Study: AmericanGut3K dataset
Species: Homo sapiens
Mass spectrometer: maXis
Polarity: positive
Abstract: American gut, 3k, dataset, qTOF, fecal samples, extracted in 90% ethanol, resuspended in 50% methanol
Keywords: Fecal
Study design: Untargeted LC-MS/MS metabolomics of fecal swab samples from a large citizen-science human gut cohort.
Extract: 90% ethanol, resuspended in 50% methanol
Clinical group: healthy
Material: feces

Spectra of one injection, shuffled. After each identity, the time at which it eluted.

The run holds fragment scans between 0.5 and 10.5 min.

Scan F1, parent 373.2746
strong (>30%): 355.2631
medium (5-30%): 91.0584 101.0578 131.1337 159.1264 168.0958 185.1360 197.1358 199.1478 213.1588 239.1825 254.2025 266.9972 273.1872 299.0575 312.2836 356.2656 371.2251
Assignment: The ion is C24H37O3+. Likely class: Steroids and steroid derivatives. tR 9.0 min.
Annotated peaks: 199.1478 C15H19+; 273.1872 C18H25O2+; 355.2631 C24H35O2+ (H2O lost)

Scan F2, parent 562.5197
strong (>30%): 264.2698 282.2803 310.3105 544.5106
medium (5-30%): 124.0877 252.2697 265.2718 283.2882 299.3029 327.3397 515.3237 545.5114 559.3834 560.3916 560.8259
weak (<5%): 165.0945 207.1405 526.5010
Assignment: Level 3: Cer 18:1;O2/18:2 | C36H67NO3 | [M+H]+. tR 9.4 min.
Annotated peaks: 252.2697 C17H34N+; 264.2698 C18H34N+; 282.2803 C18H36NO+; 310.3105 C20H40NO+; 526.5010 C36H64NO+ (2 H2O lost); 544.5106 C36H66NO2+ (H2O lost)

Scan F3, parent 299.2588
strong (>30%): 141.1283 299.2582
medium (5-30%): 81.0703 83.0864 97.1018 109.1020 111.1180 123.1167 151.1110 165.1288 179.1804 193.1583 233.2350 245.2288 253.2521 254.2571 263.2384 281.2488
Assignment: The ion is C18H35O3+. tR 6.6 min.
Annotated peaks: 81.0703 C6H9+; 83.0864 C6H11+; 97.1018 C7H13+; 109.1020 C8H13+; 111.1180 C8H15+; 123.1167 C9H15+; 141.1283 C9H17O+; 179.1804 C13H23+; 253.2521 C17H33O+ (CH2O2 lost); 263.2384 C18H31O+ (2 H2O lost); 281.2488 C18H33O2+ (H2O lost); 299.2582 C18H35O3+ (precursor)

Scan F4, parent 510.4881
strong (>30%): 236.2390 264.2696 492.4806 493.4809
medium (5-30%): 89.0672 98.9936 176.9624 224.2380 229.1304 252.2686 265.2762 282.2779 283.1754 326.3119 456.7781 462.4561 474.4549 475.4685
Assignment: Cer 32:1;O2, C32H63NO3, [M+H]+; ceramide by its class-specific fragments. Sum composition; the individual chains are not resolved. tR 9.3 min.
Annotated peaks: 224.2380 C15H30N+; 236.2390 C16H30N+; 252.2686 C17H34N+; 264.2696 C18H34N+; 492.4806 C32H62NO2+ (H2O lost)

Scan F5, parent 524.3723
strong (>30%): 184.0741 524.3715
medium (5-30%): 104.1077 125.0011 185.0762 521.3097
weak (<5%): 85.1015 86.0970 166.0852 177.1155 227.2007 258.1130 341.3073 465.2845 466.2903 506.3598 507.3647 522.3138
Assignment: Lipid: LPC 18:0 (C26H54NO7P, [M+H]+). Branching and the place of the chain on the backbone are not determined. tR 6.4 min.
Annotated peaks: 104.1077 C5H14NO+; 125.0011 C2H6O4P+; 184.0741 C5H15NO4P+; 506.3598 C26H53NO6P+ (H2O lost); 524.3715 C26H55NO7P+ (precursor)

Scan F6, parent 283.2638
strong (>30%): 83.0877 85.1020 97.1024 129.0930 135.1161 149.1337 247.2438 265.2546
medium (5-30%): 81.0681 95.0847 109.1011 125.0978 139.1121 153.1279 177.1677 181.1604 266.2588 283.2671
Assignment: The ion is C18H35O2+. tR 6.4 min.
Annotated peaks: 85.1020 C6H13+; 97.1024 C7H13+; 109.1011 C8H13+; 139.1121 C9H15O+; 149.1337 C11H17+; 153.1279 C10H17O+; 247.2438 C18H31+ (2 H2O lost); 265.2546 C18H33O+ (H2O lost); 283.2671 C18H35O2+ (precursor)

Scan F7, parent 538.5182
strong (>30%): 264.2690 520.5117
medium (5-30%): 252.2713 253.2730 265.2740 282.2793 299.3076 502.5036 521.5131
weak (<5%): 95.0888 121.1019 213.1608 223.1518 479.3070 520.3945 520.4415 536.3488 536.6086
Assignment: [M+H]+ of Cer 18:1;O2/16:0, C34H67NO3 (rule-based lipid annotation). Double-bond positions are not determined. tR 9.8 min.
Annotated peaks: 264.2690 C18H34N+; 282.2793 C18H36NO+; 520.5117 C34H66NO2+ (H2O lost)

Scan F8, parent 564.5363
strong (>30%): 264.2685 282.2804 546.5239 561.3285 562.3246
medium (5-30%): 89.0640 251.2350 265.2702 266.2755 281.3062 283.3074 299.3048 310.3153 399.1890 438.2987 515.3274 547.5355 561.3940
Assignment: ceramide; Cer 18:1;O2/18:1; C36H69NO3; [M+H]+. tR 9.9 min.
Annotated peaks: 264.2685 C18H34N+; 282.2804 C18H36NO+; 546.5239 C36H68NO2+ (H2O lost)

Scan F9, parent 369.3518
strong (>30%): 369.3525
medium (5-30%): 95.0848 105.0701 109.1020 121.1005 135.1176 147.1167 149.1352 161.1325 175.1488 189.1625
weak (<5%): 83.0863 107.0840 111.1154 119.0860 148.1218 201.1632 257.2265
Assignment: The ion is C27H45+. Likely class: Steroids and steroid derivatives. tR 9.6 min.
Annotated peaks: 83.0863 C6H11+; 95.0848 C7H11+; 105.0701 C8H9+; 109.1020 C8H13+; 119.0860 C9H11+; 135.1176 C10H15+; 147.1167 C11H15+; 161.1325 C12H17+; 175.1488 C13H19+; 201.1632 C15H21+; 257.2265 C19H29+; 369.3525 C27H45+ (precursor)

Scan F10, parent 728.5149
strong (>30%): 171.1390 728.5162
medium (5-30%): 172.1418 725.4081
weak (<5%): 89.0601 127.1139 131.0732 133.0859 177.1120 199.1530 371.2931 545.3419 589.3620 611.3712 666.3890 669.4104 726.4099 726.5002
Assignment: C36H74NO13+; most likely C36H70O13 as [M+NH4]+. No structure assigned. tR 7.0 min.
Chance of each structure for C36H70O13 [M+NH4]+: CCCCCCCC(=O)OCCOCCOCCOCCOCCOCCOCCOCCOCCOCCOC(=O)CCCCCCC: 0.45; CCCCCCCC(=O)OCCOCCOCCOCCOCCOCCOCCOCCOCCOCCOC(=O)C(CC)CCCC: 0.15; CCCCC(CC)C(=O)OCCOCCOCCOCCOCCOCCOCCOCCOCCOCCOC(=O)C(CC)CCCC: 0.04; none of these: 0.36
Annotated peaks: 171.1390 C10H19O2+; 728.5162 C36H74NO13+ (precursor)

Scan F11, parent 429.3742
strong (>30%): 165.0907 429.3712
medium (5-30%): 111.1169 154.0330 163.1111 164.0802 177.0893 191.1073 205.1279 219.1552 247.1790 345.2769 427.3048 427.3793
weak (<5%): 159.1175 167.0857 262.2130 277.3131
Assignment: The ion is C29H49O2+. tR 9.7 min.
Annotated peaks: 111.1169 C8H15+; 159.1175 C12H15+; 165.0907 C10H13O2+; 167.0857 C13H11+; 191.1073 C12H15O2+; 429.3712 C29H49O2+ (precursor)
